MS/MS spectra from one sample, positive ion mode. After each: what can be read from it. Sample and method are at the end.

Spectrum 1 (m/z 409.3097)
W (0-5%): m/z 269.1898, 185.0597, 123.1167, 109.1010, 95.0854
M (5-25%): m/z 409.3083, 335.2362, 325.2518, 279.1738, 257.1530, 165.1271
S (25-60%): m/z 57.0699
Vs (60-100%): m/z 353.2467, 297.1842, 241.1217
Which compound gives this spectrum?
Assigned ions: 353.2467 C24H33O2+, 335.2362 C24H31O+, 297.1842 C20H25O2+, 257.1530 C17H21O2+, 241.1217 C16H17O2+, 57.0699 C4H9+. C28H41O2+; most likely C28H40O2 as [M+H]+. No structure assigned. (p = 0.88). RT = 18.8 min.
Chance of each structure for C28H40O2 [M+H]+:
CC(C)(C)C1=CC(=C2C=C(C(C)(C)C)C(=O)C(C(C)(C)C)=C2)C=C(C(C)(C)C)C1=O 0.34
CC(C)(C)C1=CC(=C2C=C(C(C)(C)C)C=C(C(C)(C)C)C2=O)C(=O)C(C(C)(C)C)=C1 0.10
CCC(C)C1=CC(=C2C=C(C(C)CC)C(=O)C(C(C)CC)=C2)C=C(C(C)CC)C1=O 0.06
CC(C)(C)C1=CC(=O)C=C(C(C)(C)C)C1=C1C(C(C)(C)C)=CC(=O)C=C1C(C)(C)C 0.03
other 0.47

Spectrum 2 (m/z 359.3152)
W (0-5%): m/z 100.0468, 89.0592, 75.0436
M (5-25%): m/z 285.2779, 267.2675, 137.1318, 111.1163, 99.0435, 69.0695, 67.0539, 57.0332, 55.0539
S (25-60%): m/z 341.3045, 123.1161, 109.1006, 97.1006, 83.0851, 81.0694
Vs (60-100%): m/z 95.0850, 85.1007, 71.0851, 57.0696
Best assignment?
Peaks explained: 95.0850 C7H11+, 71.0851 C5H11+, 57.0696 C4H9+. Lipid MG 18:0 (C21H42O4, [M+H]+), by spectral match. Class: monoacylglycerol. RT = 18.8 min

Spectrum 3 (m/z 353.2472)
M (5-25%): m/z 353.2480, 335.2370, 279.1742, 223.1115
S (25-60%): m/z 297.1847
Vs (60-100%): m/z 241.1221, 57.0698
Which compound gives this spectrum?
The ion is C24H33O2+. May be an in-source fragment. (p = 1.00). RT = 18.8 min

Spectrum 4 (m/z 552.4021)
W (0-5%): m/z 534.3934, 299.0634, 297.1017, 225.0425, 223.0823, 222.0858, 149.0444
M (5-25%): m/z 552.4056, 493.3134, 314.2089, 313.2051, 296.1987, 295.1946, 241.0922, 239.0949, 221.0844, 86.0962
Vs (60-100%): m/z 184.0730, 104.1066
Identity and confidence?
Fragments: 314.2089 C13H33NO5P+, 296.1987 C13H31NO4P+, 184.0730 C5H15NO4P+, 104.1066 C5H14NO+, 86.0962 C5H12N+. Level 3: LPC 20:0 | C28H58NO7P | [M+H]+. RT = 18.8 min

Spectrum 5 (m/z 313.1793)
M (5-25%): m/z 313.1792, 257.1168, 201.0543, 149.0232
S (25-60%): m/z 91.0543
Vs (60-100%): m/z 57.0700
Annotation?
Main product ions: 257.1168 C16H17O3+, 201.0543 C12H9O3+, 149.0232 C8H5O3+, 91.0543 C7H7+, 57.0700 C4H9+. Best ion formula, uncertain: C20H25O3+. (p = 0.60). RT = 18.8 min

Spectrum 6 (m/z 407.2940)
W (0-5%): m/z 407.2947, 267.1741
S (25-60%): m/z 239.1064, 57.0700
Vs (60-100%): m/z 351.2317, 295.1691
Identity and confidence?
Fragments: 351.2317 C24H31O2+, 295.1691 C20H23O2+, 57.0700 C4H9+. Best ion formula, uncertain: C28H39O2+. (p = 0.71). RT = 18.8 min

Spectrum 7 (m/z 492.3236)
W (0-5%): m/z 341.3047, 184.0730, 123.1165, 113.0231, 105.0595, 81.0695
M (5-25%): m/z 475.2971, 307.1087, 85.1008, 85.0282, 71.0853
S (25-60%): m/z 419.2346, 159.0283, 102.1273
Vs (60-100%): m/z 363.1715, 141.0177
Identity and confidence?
The ion is C28H47NO4P+. Another ion of the same compound would help confirm this. (p = 0.93). RT = 18.9 min

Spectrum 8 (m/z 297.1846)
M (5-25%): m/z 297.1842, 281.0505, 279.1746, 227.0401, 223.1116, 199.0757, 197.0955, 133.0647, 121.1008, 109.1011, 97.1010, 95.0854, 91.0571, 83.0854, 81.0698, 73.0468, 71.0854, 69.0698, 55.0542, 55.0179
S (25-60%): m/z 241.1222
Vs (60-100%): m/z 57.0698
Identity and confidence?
Peaks explained: 279.1746 C20H23O+, 241.1222 C16H17O2+, 223.1116 C16H15O+, 133.0647 C9H9O+, 69.0698 C5H9+, 57.0698 C4H9+. The ion is C20H25O2+. (p = 1.00). RT = 18.9 min

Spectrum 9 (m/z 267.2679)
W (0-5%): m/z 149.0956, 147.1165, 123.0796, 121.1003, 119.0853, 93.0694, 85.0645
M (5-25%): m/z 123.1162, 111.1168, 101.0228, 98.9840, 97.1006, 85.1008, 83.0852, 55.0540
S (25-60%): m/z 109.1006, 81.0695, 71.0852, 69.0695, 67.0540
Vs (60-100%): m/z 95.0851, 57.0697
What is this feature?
Fragments: 95.0851 C7H11+, 81.0695 C6H9+, 71.0852 C5H11+, 57.0697 C4H9+. The ion is C18H35O+. (p = 1.00). RT = 18.9 min.
Chance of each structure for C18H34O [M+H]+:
octadec-1-yn-3-ol, C#CC(O)CCCCCCCCCCCCCCC 0.05
octadec-1-en-5-one, C=CCCC(=O)CCCCCCCCCCCCC 0.05
octadec-17-en-6-one, C=CCCCCCCCCCCC(=O)CCCCC 0.04
other 0.86

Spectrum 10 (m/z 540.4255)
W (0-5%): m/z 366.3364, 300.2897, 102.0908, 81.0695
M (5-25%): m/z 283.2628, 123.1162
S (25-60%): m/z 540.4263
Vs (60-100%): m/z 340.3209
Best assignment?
Assigned ions: 340.3209 C21H42NO2+, 283.2628 C18H35O2+, 123.1162 C9H15+. The ion is C31H58NO6+. Class: Fatty Acyls. (p = 0.99). RT = 18.9 min

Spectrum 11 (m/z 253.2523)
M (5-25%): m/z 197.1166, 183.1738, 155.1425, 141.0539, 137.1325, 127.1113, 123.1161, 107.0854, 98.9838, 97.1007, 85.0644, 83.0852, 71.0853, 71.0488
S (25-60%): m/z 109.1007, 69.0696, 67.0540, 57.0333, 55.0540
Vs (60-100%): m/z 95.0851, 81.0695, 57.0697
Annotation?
Fragment formulas: 95.0851 C7H11+, 81.0695 C6H9+, 67.0540 C5H7+, 57.0697 C4H9+. The ion is C17H33O+. (p = 1.00). RT = 18.9 min

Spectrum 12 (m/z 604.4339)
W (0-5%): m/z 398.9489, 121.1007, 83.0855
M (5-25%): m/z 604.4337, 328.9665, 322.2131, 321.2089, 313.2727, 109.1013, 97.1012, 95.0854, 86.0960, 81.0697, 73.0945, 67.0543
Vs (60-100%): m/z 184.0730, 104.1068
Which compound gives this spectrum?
Assigned ions: 184.0730 C5H15NO4P+, 104.1068 C5H14NO+, 95.0854 C7H11+, 81.0697 C6H9+. Level 3: LPC 24:2 | C32H62NO7P | [M+H]+. RT = 18.9 min

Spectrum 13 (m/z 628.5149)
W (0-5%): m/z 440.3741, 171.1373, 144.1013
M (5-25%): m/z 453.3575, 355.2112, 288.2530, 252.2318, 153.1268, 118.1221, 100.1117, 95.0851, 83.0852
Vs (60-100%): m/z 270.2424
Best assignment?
Fragment formulas: 270.2424 C16H32NO2+, 118.1221 C6H16NO+. C36H70NO7+; most likely C36H69NO7 as [M+H]+. No structure assigned. (p = 0.98). RT = 18.9 min.
Chance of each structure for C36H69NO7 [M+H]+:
CCCCCCCC(O)CC(=O)OC(CCCCCCC)CC(=O)OC(CCCCCCC)CC(=O)NC(CO)CC(C)C (in silico) 0.16
other 0.84

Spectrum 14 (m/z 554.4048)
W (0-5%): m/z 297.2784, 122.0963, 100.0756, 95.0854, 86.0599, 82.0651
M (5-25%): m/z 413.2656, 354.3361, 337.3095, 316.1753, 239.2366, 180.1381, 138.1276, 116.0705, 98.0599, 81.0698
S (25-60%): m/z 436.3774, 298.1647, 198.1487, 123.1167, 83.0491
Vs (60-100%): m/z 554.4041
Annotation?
Peaks explained: 436.3774 C27H50NO3+, 354.3361 C22H44NO2+, 298.1647 C15H24NO5+, 198.1487 C11H20NO2+, 123.1167 C9H15+, 83.0491 C5H7O+. C31H56NO7+; most likely C31H55NO7 as [M+H]+. No structure assigned. (p = 0.93). RT = 18.9 min

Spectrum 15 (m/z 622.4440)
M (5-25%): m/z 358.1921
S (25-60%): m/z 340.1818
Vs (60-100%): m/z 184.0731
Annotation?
Fragments are those of a phosphatidylcholine. Mass fits PC 24:0, C32H64NO8P, as [M+H]+. Only the total of carbons and double bonds is known. RT = 18.9 min

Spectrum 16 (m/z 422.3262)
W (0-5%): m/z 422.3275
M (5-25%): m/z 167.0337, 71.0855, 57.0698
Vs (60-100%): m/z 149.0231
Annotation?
C25H44NO4+; most likely C25H40O4 as [M+NH4]+. No structure assigned. Class: Benzene and substituted derivatives. (p = 0.94). RT = 19.0 min

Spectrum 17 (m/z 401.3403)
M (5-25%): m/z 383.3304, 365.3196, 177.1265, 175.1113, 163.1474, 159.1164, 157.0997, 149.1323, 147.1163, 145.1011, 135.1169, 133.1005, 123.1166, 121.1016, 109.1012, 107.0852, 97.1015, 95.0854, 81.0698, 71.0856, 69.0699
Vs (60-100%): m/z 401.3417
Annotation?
Fragments: 383.3304 C27H43O+, 175.1113 C12H15O+, 95.0854 C7H11+, 81.0698 C6H9+. The ion is C27H45O2+. Class: Steroids and steroid derivatives. (p = 1.00). RT = 19.0 min

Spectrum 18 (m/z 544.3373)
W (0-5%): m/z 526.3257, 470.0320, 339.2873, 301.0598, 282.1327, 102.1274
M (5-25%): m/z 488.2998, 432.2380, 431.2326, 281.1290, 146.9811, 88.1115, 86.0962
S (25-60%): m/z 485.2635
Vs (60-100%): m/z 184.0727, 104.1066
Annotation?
[M+Na]+ of LPC 18:1, C26H52NO7P. Another ion of the same compound would help confirm this. (p = 0.91). RT = 19.0 min

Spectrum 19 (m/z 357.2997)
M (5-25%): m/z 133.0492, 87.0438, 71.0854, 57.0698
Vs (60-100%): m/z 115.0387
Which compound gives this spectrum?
Fragments: 133.0492 C5H9O4+, 115.0387 C5H7O3+, 87.0438 C4H7O2+, 71.0854 C5H11+, 57.0698 C4H9+. C21H41O4+; most likely C21H40O4 as [M+H]+. No structure assigned. (p = 0.99). RT = 19.0 min.
Chance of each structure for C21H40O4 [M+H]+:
bis(2-ethylhexyl) pentanedioate, CCCCC(CC)COC(=O)CCCC(=O)OCC(CC)CCCC 0.14
bis(2-ethylhexyl) 2-methylbutanedioate, CCCCC(CC)COC(=O)CC(C)C(=O)OCC(CC)CCCC 0.03
other 0.83

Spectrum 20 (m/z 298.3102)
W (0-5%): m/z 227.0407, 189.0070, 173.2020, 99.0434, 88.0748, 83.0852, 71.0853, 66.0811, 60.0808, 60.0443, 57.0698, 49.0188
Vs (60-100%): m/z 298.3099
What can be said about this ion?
Fragments: 83.0852 C6H11+, 71.0853 C5H11+, 60.0808 C3H10N+, 60.0443 C2H6NO+. The ion is C19H40NO+. (p = 0.96). RT = 19.1 min

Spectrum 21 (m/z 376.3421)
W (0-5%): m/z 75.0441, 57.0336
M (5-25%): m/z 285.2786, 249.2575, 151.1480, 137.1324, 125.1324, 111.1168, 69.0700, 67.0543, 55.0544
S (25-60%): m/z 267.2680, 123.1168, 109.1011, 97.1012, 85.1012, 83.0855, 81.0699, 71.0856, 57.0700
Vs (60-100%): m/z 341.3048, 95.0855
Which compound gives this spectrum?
Assigned ions: 341.3048 C21H41O3+, 109.1011 C8H13+, 97.1012 C7H13+, 95.0855 C7H11+, 81.0699 C6H9+, 71.0856 C5H11+. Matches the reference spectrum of MG 18:0: C21H42O4, ion [M+NH4]+. Compound class: monoacylglycerol. RT = 19.1 min

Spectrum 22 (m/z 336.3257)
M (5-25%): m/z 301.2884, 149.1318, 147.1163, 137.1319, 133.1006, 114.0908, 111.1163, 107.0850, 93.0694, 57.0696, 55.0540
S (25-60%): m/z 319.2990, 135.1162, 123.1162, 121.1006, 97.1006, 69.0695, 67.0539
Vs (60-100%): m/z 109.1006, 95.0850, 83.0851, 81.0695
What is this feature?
Main product ions: 109.1006 C8H13+, 95.0850 C7H11+, 81.0695 C6H9+. C22H42NO+; most likely C22H41NO as [M+H]+. No structure assigned. (p = 0.93). RT = 19.1 min

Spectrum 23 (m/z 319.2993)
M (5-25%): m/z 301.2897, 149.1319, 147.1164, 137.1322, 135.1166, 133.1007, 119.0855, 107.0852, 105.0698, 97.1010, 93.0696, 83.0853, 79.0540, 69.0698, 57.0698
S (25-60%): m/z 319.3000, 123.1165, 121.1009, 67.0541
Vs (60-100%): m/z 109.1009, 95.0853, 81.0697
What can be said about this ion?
Fragment formulas: 109.1009 C8H13+, 95.0853 C7H11+, 81.0697 C6H9+, 67.0541 C5H7+. The ion is C22H39O+. Class: Fatty Acyls. (p = 1.00). RT = 19.1 min

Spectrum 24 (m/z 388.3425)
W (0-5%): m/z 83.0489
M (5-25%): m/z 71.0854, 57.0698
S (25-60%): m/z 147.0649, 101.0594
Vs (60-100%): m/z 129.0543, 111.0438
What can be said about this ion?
Peaks explained: 129.0543 C6H9O3+, 111.0438 C6H7O2+. The ion is C22H46NO4+. Class: Fatty Acyls. (p = 1.00). RT = 19.1 min

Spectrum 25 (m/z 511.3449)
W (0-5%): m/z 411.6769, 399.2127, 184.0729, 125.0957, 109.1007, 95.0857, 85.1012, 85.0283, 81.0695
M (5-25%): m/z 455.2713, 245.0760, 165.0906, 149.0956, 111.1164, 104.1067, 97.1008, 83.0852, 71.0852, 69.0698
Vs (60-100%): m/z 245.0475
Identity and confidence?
Peaks explained: 245.0475 C10H13O5S+, 165.0906 C10H13O2+, 97.1008 C7H13+. C29H51O5S+; most likely C29H50O5S as [M+H]+. No structure assigned. (p = 0.92). RT = 19.2 min.
Chance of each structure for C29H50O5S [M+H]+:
Cc1c(C)c2c(c(C)c1OS(=O)(=O)O)CCC(C)(CCCC(C)CCCC(C)CCCC(C)C)O2 (in silico) 0.19
other 0.81

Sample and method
Source: Homo sapiens
MS platform: Orbitrap Eclipse
Study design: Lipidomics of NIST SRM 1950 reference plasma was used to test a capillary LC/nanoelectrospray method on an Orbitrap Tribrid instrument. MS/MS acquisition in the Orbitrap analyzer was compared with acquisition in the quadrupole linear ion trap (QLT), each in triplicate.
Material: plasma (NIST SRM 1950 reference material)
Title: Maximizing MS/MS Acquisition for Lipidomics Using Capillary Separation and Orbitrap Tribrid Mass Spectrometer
